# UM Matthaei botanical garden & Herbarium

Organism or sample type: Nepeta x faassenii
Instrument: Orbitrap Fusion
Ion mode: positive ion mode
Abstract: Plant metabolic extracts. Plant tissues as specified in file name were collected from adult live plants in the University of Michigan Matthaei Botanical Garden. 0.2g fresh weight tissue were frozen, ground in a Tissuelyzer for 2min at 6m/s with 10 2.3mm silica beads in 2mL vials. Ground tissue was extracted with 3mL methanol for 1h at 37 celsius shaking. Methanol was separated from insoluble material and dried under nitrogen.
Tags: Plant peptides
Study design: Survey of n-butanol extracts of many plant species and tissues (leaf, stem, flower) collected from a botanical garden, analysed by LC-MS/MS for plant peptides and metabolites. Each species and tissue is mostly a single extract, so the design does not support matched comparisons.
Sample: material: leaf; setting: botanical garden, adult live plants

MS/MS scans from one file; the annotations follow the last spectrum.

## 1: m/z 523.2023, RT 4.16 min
343.1385 : 3, 325.1299 : 6 C16H21O7+ (loss of C6H14O7), 199.0964 : 72 C10H15O4+, 181.0858 : 100 C10H13O3+, 169.0856 : 2, 163.0753 : 23 C10H11O2+, 163.0601 : 21 C6H11O5+, 153.0910 : 4 C9H13O2+, 145.0495 : 63 C6H9O4+, 137.0961 : 8 C9H13O+, 135.0804 : 6 C9H11O+, 127.0391 : 23 C6H7O3+, 111.0806 : 3, 109.0288 : 3, 97.0288 : 9 C5H5O2+, 93.0704 : 2, 91.0395 : 6 C3H7O3+, 85.0290 : 50 C4H5O2+, 69.0343 : 3, 61.0291 : 2
## 2: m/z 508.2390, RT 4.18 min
207.1380 : 5 C13H19O2+, 193.1587 : 20 C13H21O+, 191.1427 : 13 C13H19O+, 175.1481 : 52 C13H19+, 173.1321 : 9 C13H17+, 151.0753 : 12 C9H11O2+, 149.1325 : 5 C11H17+, 149.0958 : 6 C10H13O+, 147.1167 : 100 C11H15+, 145.1009 : 9 C11H13+, 145.0495 : 6 C6H9O4+, 133.1010 : 7 C10H13+, 127.0390 : 14 C6H7O3+, 123.0804 : 7 C8H11O+, 121.1014 : 7 C9H13+, 119.0855 : 8 C9H11+, 109.0285 : 6 C6H5O2+, 105.0702 : 13 C8H9+, 105.0183 : 6 C3H5O4+, 99.0444 : 15 C5H7O2+, 97.0287 : 7 C5H5O2+, 85.0288 : 11 C4H5O2+
## 3: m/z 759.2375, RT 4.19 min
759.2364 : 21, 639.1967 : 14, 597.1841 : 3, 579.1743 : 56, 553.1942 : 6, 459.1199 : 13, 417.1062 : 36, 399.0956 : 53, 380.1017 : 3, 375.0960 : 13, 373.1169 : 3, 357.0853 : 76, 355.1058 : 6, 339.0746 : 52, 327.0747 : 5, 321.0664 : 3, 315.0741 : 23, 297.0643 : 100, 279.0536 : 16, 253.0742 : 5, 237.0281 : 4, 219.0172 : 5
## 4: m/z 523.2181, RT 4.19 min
343.1387 : 3, 325.1280 : 13 C16H21O7+ (loss of C10H14O4), 323.1120 : 2, 307.1175 : 4, 199.0964 : 10 C10H15O4+, 193.0859 : 2, 181.0858 : 100 C10H13O3+, 179.0701 : 4, 165.0911 : 2, 163.0753 : 41 C10H11O2+, 153.0910 : 4 C9H13O2+, 145.0495 : 3, 137.0961 : 7 C9H13O+, 135.0804 : 9 C9H11O+, 127.0391 : 5 C6H7O3+, 111.0807 : 2, 93.0704 : 4, 85.0289 : 3
## 5: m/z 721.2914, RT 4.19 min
343.1396 : 3, 325.1271 : 6 C16H21O7+, 199.0964 : 100 C10H15O4+, 181.0858 : 89 C10H13O3+, 163.0753 : 17 C10H11O2+, 153.0908 : 2, 137.0962 : 7 C9H13O+, 135.0807 : 3, 111.0807 : 2
## 6: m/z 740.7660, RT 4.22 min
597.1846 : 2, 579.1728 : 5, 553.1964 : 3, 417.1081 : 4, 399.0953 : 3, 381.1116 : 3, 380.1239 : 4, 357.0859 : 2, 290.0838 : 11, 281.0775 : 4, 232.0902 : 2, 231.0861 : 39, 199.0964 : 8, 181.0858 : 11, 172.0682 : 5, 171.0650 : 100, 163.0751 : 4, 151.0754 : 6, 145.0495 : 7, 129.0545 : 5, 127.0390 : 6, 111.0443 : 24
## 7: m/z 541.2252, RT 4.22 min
541.2250 : 94 precursor, 497.2341 : 6 C23H38NaO10+ (loss of CO2), 293.1725 : 5 C15H26NaO4+, 289.0528 : 100 C9H14NaO9+, 275.1614 : 63 C15H24NaO3+, 257.1498 : 4, 245.0627 : 6 C8H14NaO7+, 220.1048 : 24, 219.1015 : 26 C13H15O3+, 200.0997 : 2, 199.0963 : 4, 182.0893 : 3, 181.0855 : 10 C10H13O3+, 163.0753 : 3
## 8: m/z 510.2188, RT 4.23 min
325.1274 : 3, 313.1286 : 4, 259.0811 : 2, 199.0964 : 100 C10H15O4+, 191.1431 : 4 C13H19O+, 181.0858 : 71 C10H13O3+, 163.0752 : 12 C10H11O2+, 163.0615 : 2, 153.0909 : 5 C9H13O2+, 145.0493 : 6 C6H9O4+, 137.0959 : 7 C9H13O+, 135.0802 : 7 C9H11O+, 133.1009 : 3, 133.0496 : 2, 127.0392 : 4 C6H7O3+, 115.0392 : 13 C5H7O3+, 107.0860 : 3, 99.0808 : 3, 97.0288 : 9 C5H5O2+, 85.0291 : 6 C4H5O2+, 73.0289 : 10 C3H5O2+, 57.0343 : 3
## 9: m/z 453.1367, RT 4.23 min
453.1362 : 100 precursor, 412.2018 : 3, 339.1065 : 3, 299.0735 : 12 C11H16NaO8+ (loss of C8H10O3), 273.1470 : 3 C15H22NaO3+ (loss of C4H4O8), 228.1674 : 3, 224.8411 : 2, 209.1516 : 2 C11H22NaO2+, 82.9131 : 2, 68.0553 : 2, 52.0365 : 2
## 10: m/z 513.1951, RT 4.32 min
513.1932 : 24 precursor, 496.1915 : 26 C22H33NaO11+•, 495.1829 : 35 C22H32NaO11+ (loss of H2O), 481.1730 : 8, 469.2014 : 15, 451.1995 : 12, 451.1482 : 9, 446.0417 : 6, 397.1473 : 32 C17H26NaO9+ (loss of C5H8O3), 396.4661 : 7, 315.0688 : 8 C11H16NaO9+ (loss of C11H18O3), 289.0522 : 76 C9H14NaO9+, 287.0376 : 100 C9H12NaO9+, 271.0428 : 26 C9H12NaO8+, 247.1306 : 11 C13H20NaO3+, 243.0477 : 18 C8H12NaO7+, 167.9431 : 7, 153.0150 : 6 C5H6NaO4+, 141.0525 : 9 C5H10NaO3+, 126.9999 : 10 C3H4NaO4+, 82.9138 : 10, 65.9879 : 6
## 11: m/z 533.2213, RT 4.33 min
533.2206 : 100 precursor, 371.1675 : 39 C16H28NaO8+ (loss of C6H10O5), 365.1220 : 1, 353.1570 : 41 C16H26NaO7+ (loss of C6H12O6), 229.9041 : 1, 203.0524 : 2
## 12: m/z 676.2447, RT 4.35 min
461.1462 : 3, 343.1379 : 10 C16H23O8+, 325.1281 : 86 C16H21O7+, 307.1176 : 29 C16H19O6+, 199.0969 : 3, 181.0858 : 87 C10H13O3+, 163.0753 : 100 C10H11O2+, 137.0959 : 3, 127.0392 : 3

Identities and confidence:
1 (523.2023): The ion is C22H35O14+.
2 (508.2390): Ion C22H38NO12+, likely [M+NH4]+ of C22H34O12; structure open.
3 (759.2375): Unassigned.
4 (523.2181): The ion is C26H35O11+.
5 (721.2914): The ion is C32H49O18+.
Possible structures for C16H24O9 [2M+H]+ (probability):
  30% Deoxyloganic acid (Not validated), CC1CCC2C(C(=O)O)=COC(OC3OC(CO)C(O)C(O)C3O)C12
  70% other
6 (740.7660): No confident match or formula.
7 (541.2252): The ion is C24H38NaO12+.
8 (510.2188): Ion C21H36NO13+, likely [M+NH4]+ of C21H32O13; structure open.
9 (453.1367): The ion is C19H26NaO11+.
10 (513.1951): Ion C22H34NaO12+, likely [M+Na]+ of C22H34O12; structure open.
11 (533.2213): The ion is C22H38NaO13+.
12 (676.2447): Ion C29H42NO17+, likely [M+NH4]+ of C29H38O17; structure open.
